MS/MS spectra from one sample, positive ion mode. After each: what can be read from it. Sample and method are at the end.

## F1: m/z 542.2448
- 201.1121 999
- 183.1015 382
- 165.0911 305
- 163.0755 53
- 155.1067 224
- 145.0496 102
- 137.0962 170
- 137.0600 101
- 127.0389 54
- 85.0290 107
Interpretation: Ion C22H40NO14+, likely [M+NH4]+ of C22H36O14; structure open. Retention time: 4.0 min.
Assigned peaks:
201.1121: C10H17O4+
183.1015: C10H15O3+
165.0911: C10H13O2+
163.0755: C10H11O2+
155.1067: C9H15O2+
145.0496: C6H9O4+
137.0962: C9H13O+
137.0600: C8H9O2+
127.0389: C6H7O3+
85.0290: C4H5O2+

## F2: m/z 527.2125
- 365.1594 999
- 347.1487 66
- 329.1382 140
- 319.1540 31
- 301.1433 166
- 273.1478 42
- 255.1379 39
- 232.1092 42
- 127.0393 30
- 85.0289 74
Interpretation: Ion C25H35O12+, likely [M+H]+ of C25H34O12; structure open. Retention time: 4.0 min.
Assigned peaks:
365.1594: C19H25O7+
347.1487: C19H23O6+
329.1382: C19H21O5+
301.1433: C18H21O4+
85.0289: C4H5O2+

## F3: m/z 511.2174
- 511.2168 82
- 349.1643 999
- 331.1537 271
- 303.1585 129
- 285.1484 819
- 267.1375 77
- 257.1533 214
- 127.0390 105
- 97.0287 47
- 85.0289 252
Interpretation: Ion C25H35O11+, likely [M+H]+ of C25H34O11; structure open. Retention time: 4.1 min.
Assigned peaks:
511.2168: C25H35O11+ (precursor)
349.1643: C19H25O6+
331.1537: C19H23O5+
285.1484: C18H21O3+
267.1375: C18H19O2+
257.1533: C17H21O2+
127.0390: C6H7O3+
97.0287: C5H5O2+
85.0289: C4H5O2+

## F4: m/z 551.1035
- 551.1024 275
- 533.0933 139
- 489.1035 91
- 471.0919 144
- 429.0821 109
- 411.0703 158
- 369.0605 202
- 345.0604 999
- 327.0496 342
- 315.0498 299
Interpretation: Ion C24H23O15+, likely [M+H]+ of C24H22O15; structure open. Retention time: 4.2 min.
Assigned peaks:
551.1024: C24H23O15+ (precursor)
533.0933: C24H21O14+ (H2O lost)
489.1035: C23H21O12+ (CH2O3 lost)
471.0919: C23H19O11+ (CH4O4 lost)
429.0821: C21H17O10+
369.0605: C19H13O8+
345.0604: C17H13O8+
327.0496: C17H11O7+
315.0498: C16H11O7+

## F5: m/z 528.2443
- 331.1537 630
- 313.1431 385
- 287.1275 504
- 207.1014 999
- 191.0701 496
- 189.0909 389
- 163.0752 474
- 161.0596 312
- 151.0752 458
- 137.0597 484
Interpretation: Ion C25H38NO11+, likely [M+NH4]+ of C25H34O11; structure open. Retention time: 4.2 min.
Assigned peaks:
331.1537: C19H23O5+
287.1275: C17H19O4+
207.1014: C12H15O3+
191.0701: C11H11O3+
189.0909: C12H13O2+
163.0752: C10H11O2+
161.0596: C10H9O2+
151.0752: C9H11O2+
137.0597: C8H9O2+

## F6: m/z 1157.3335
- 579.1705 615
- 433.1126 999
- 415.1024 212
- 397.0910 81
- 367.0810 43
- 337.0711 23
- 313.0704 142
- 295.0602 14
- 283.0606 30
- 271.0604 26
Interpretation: The ion is C54H61O28+. Retention time: 4.3 min.
Assigned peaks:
433.1126: C21H21O10+
415.1024: C21H19O9+
367.0810: C20H15O7+
313.0704: C17H13O6+

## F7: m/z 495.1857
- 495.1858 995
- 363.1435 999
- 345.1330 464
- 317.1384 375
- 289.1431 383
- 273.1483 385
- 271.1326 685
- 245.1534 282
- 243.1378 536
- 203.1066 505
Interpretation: Ion C24H31O11+, likely [M+H]+ of C24H30O11; structure open. Retention time: 4.3 min.
Structure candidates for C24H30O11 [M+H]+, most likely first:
CC(C)c1oc(=O)cc2c1C(OC1OCC(O)C(O)C1O)C1OC(=O)C3(C)C(O)C4OC4C2(C)C13 (0.35)
other (0.65)
Assigned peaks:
495.1858: C24H31O11+ (precursor)
363.1435: C19H23O7+
345.1330: C19H21O6+
317.1384: C18H21O5+
289.1431: C17H21O4+
273.1483: C17H21O3+
271.1326: C17H19O3+
245.1534: C16H21O2+
243.1378: C16H19O2+
203.1066: C13H15O2+

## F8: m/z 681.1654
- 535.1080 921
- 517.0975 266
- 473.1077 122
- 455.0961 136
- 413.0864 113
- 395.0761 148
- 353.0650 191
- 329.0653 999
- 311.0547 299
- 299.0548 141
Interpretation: Ion C30H33O18+, likely [M+H]+ of C30H32O18; structure open. Likely class: Flavonoids. Retention time: 4.3 min.
Structure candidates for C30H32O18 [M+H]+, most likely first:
CC1OC(OC2C(c3c(O)cc(O)c4c(=O)cc(-c5ccc(O)c(O)c5)oc34)OC(COC(=O)CC(=O)O)C(O)C2O)C(O)C(O)C1O (in silico) (0.14)
other (0.86)
Assigned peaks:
535.1080: C24H23O14+
517.0975: C24H21O13+
473.1077: C23H21O11+
413.0864: C21H17O9+
395.0761: C21H15O8+
353.0650: C19H13O7+
329.0653: C17H13O7+
311.0547: C17H11O6+
299.0548: C16H11O6+

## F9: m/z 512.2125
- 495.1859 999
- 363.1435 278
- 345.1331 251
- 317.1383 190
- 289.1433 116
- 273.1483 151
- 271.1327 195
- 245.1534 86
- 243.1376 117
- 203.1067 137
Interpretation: Ion C24H34NO11+, likely [M+NH4]+ of C24H30O11; structure open. Retention time: 4.3 min.
Structure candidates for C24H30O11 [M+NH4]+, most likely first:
CC(C)c1oc(=O)cc2c1C(OC1OCC(O)C(O)C1O)C1OC(=O)C3(C)C(O)C4OC4C2(C)C13 (0.32)
CC(C)c1oc(=O)cc2c1C(OC1OCC(O)(CO)C1O)C1OC(=O)C3(C)C(O)C4OC4C2(C)C13 (in silico) (0.04)
other (0.64)
Assigned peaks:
495.1859: C24H31O11+ (NH3 lost)
363.1435: C19H23O7+
345.1331: C19H21O6+
317.1383: C18H21O5+
289.1433: C17H21O4+
273.1483: C17H21O3+
271.1327: C17H19O3+
245.1534: C16H21O2+
243.1376: C16H19O2+
203.1067: C13H15O2+

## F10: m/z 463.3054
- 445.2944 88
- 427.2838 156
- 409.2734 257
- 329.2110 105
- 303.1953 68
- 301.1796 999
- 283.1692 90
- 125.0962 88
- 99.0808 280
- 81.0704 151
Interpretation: The ion is C27H43O6+. Retention time: 4.4 min.
Assigned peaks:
445.2944: C27H41O5+ (H2O lost)
427.2838: C27H39O4+ (2 H2O lost)
409.2734: C27H37O3+ (3 H2O lost)
329.2110: C21H29O3+
303.1953: C19H27O3+
301.1796: C19H25O3+
125.0962: C8H13O+
99.0808: C6H11O+
81.0704: C6H9+

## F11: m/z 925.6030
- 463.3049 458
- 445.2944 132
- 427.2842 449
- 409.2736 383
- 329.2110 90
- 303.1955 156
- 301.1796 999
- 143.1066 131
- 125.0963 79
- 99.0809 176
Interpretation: The ion is C54H85O12+. Likely class: Steroids and steroid derivatives. Retention time: 4.4 min.
Structure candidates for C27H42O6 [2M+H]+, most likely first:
CC(C)(O)CCC(O)C(C)(O)C1CCC2C3=CC(=O)C4CC(O)C(O)CC4(C)C3=CCC21C (0.19)
shidasterone, CC1(C)CCC(C(C)(O)C2CCC3(O)C4=CC(=O)C5CC(O)C(O)CC5(C)C4CCC23C)O1 (0.09)
CC(C)(O)CCC(O)C(C)(O)C1CCC2(O)C3=CC(=O)C4CC=C(O)CC4(C)C3CCC12C (0.07)
other (0.65)
Assigned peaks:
463.3049: C27H43O6+
445.2944: C27H41O5+
427.2842: C27H39O4+
409.2736: C27H37O3+
329.2110: C21H29O3+
303.1955: C19H27O3+
301.1796: C19H25O3+
143.1066: C8H15O2+
125.0963: C8H13O+
99.0809: C6H11O+

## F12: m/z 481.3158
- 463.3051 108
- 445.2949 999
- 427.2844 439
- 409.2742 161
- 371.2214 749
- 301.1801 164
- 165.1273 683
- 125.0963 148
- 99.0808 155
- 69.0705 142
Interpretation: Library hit: Ecdysterone; C27H44O7; [M+H]+; CC(C)(O)CCC(O)C(C)(O)C1CCC2(O)C3=CC(=O)C4CC(O)C(O)CC4(C)C3CCC12C. The spectrum does not separate it from CC(C)(O)CCC(O)C(C)(O)C1CCC2(O)C3=C(CCC12C)C1(C)CC(O)C(O)CC1C(=O)C3. Retention time: 4.4 min.
Assigned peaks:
463.3051: C27H43O6+ (H2O lost)
445.2949: C27H41O5+ (2 H2O lost)
427.2844: C27H39O4+ (3 H2O lost)
409.2742: C27H37O3+ (H8O4 lost)
165.1273: C11H17O+
125.0963: C8H13O+
99.0808: C6H11O+
69.0705: C5H9+

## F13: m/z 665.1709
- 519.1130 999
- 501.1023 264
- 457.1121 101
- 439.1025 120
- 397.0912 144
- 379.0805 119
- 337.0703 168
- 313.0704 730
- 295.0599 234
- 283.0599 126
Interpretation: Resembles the [M+H]+ spectrum of isovitexin 2''-O-rhamnoside (CC1OC(OC2C(c3c(O)cc4oc(-c5ccc(O)cc5)cc(=O)c4c3O)OC(CO)C(O)C2O)C(O)C(O)C1O, m/z 579.1708); the precursor differs by +C3H2O3. Likely C30H32O17, observed as [M+H]+. Treat the relationship as a lead only. Retention time: 4.4 min.
Assigned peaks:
519.1130: C24H23O13+
501.1023: C24H21O12+
397.0912: C21H17O8+
337.0703: C19H13O6+
313.0704: C17H13O6+
295.0599: C17H11O5+
283.0599: C16H11O5+

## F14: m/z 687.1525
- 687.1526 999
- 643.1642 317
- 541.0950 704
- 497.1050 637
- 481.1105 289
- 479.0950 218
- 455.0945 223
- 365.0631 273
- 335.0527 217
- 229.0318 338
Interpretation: Ion C30H32NaO17+, likely [M+Na]+ of C30H32O17; structure open. Retention time: 4.5 min.
Assigned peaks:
687.1526: C30H32NaO17+ (precursor)
643.1642: C29H32NaO15+ (CO2 lost)
541.0950: C24H22NaO13+
497.1050: C23H22NaO11+
481.1105: C23H22NaO10+
479.0950: C23H20NaO10+
455.0945: C21H20NaO10+
365.0631: C18H14NaO7+
335.0527: C17H12NaO6+
229.0318: C7H10NaO7+

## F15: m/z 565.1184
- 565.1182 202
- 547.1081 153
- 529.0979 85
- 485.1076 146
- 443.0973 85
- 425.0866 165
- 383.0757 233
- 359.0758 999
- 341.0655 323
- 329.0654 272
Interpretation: Ion C25H25O15+, likely [M+H]+ of C25H24O15; structure open. Retention time: 4.5 min.
Assigned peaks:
565.1182: C25H25O15+ (precursor)
547.1081: C25H23O14+ (H2O lost)
529.0979: C25H21O13+ (2 H2O lost)
485.1076: C24H21O11+ (CH4O4 lost)
443.0973: C22H19O10+
425.0866: C22H17O9+
383.0757: C20H15O8+
359.0758: C18H15O8+
341.0655: C18H13O7+
329.0654: C17H13O7+

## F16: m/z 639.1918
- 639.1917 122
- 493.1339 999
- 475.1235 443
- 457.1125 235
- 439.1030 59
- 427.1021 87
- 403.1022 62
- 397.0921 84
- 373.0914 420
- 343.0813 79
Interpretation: Ion C29H35O16+, likely [M+H]+ of C29H34O16; structure open. Retention time: 4.5 min.
Assigned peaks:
639.1917: C29H35O16+ (precursor)
493.1339: C23H25O12+
475.1235: C23H23O11+
457.1125: C23H21O10+
427.1021: C22H19O9+
403.1022: C20H19O9+
397.0921: C21H17O8+
373.0914: C19H17O8+
343.0813: C18H15O7+

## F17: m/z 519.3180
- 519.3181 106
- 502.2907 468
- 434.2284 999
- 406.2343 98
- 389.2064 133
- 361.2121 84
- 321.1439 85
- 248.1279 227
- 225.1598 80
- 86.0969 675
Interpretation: Ion C27H43N4O6+, likely [M+H]+ of C27H42N4O6; structure open. Likely class: Carboxylic acids and derivatives. Retention time: 4.6 min.
Assigned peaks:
519.3181: C27H43N4O6+ (precursor)
502.2907: C27H40N3O6+ (NH3 lost)
434.2284: C22H32N3O6+ (C5H11N lost)
406.2343: C21H32N3O5+
361.2121: C20H29N2O4+
248.1279: C14H18NO3+
225.1598: C12H21N2O2+
86.0969: C5H12N+

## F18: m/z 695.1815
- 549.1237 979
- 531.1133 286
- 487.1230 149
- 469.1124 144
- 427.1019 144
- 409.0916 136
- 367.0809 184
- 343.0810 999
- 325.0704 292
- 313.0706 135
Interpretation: Ion C31H35O18+, likely [M+H]+ of C31H34O18; structure open. Likely class: Flavonoids. Retention time: 4.6 min.
Assigned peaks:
549.1237: C25H25O14+
531.1133: C25H23O13+
487.1230: C24H23O11+
469.1124: C24H21O10+
427.1019: C22H19O9+
409.0916: C22H17O8+
367.0809: C20H15O7+
343.0810: C18H15O7+
325.0704: C18H13O6+
313.0706: C17H13O6+

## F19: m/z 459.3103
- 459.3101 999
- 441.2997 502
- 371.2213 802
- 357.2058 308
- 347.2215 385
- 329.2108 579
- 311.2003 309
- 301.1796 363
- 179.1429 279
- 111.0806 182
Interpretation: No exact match. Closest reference: Ecdysterone, CC(C)(O)CCC(O)C(C)(O)C1CCC2(O)C3=CC(=O)C4CC(O)C(O)CC4(C)C3CCC12C ([M+H-2H2O]+ 445.2949), shifted by +14.0157 (+CH2). That gives C28H43O5+. The scaffold is a hypothesis. Retention time: 4.6 min.
Assigned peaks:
459.3101: C28H43O5+ (precursor)
441.2997: C28H41O4+ (H2O lost)
371.2213: C23H31O4+ (C5H12O lost)
357.2058: C22H29O4+
347.2215: C21H31O4+
329.2108: C21H29O3+
311.2003: C21H27O2+
301.1796: C19H25O3+
179.1429: C12H19O+
111.0806: C7H11O+

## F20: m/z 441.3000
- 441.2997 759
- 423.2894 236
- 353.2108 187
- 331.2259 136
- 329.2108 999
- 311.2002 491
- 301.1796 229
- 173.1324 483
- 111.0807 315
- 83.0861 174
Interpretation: The ion is C28H41O4+. May be an in-source fragment of F19. Retention time: 4.6 min.
Assigned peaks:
441.2997: C28H41O4+ (precursor)
423.2894: C28H39O3+ (H2O lost)
353.2108: C23H29O3+ (C5H12O lost)
329.2108: C21H29O3+
311.2002: C21H27O2+
301.1796: C19H25O3+
173.1324: C13H17+
111.0807: C7H11O+
83.0861: C6H11+

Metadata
Source: Podocarpus macrophyllus
Acquired on: Orbitrap Fusion
Sample: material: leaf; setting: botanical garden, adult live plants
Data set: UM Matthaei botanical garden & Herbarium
